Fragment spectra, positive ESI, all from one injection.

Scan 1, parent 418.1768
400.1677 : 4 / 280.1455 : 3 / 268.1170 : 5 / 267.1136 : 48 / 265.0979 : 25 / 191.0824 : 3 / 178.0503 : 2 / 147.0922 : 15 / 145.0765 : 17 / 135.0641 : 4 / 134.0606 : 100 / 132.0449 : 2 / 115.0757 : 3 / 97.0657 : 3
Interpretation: Ion C24H24N3O4+, likely [M+H]+ of C24H23N3O4; structure open. Estimated probability 0.84. Observed at 12.0 min.
Fragment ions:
- m/z 134.0606 C8H8NO+
- m/z 145.0765 C9H9N2+
- m/z 147.0922 C9H11N2+
- m/z 265.0979 C16H13N2O2+ (C8H11NO2 lost)
- m/z 267.1136 C16H15N2O2+ (C8H9NO2 lost)
- m/z 400.1677 C24H22N3O3+ (H2O lost)

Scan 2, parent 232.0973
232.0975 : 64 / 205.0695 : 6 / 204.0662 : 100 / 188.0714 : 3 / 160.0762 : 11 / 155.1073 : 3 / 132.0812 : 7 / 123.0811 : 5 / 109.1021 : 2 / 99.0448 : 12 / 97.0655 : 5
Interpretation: Ion C13H14NO3+, likely [M+H]+ of C13H13NO3; structure open. Estimated probability 0.85. Observed at 11.9 min.
Fragment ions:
- m/z 97.0655 C6H9O+ (C7H5NO2 lost)
- m/z 99.0448 C5H7O2+ (C8H7NO lost)
- m/z 123.0811 C8H11O+ (C5H3NO2 lost)
- m/z 132.0812 C9H10N+ (C4H4O3 lost)
- m/z 160.0762 C10H10NO+ (C3H4O2 lost)
- m/z 204.0662 C11H10NO3+ (C2H4 lost)
- m/z 232.0975 C13H14NO3+ precursor

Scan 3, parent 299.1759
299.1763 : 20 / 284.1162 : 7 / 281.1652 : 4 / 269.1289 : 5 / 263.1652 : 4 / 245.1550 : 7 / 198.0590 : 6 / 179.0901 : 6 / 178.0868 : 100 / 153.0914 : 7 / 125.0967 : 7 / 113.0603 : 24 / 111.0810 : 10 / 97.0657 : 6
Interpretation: Ion formula C18H23N2O2+; adduct and structure open. Estimated probability 0.97. Observed at 12.1 min.
Fragment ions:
- m/z 97.0657 C6H9O+
- m/z 111.0810 C7H11O+ (C11H12N2O lost)
- m/z 113.0603 C6H9O2+ (C12H14N2 lost)
- m/z 125.0967 C8H13O+ (C10H10N2O lost)
- m/z 153.0914 C9H13O2+ (C9H10N2 lost)
- m/z 178.0868 C10H12NO2+ (C8H11N lost)
- m/z 245.1550 C16H21O2+ (C2H2N2 lost)
- m/z 299.1763 C18H23N2O2+ precursor

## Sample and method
Source given for the study: environmental samples
Study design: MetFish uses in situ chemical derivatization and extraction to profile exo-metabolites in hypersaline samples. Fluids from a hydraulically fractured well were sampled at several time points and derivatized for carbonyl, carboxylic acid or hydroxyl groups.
Method: hydroxyl derivatization
Study: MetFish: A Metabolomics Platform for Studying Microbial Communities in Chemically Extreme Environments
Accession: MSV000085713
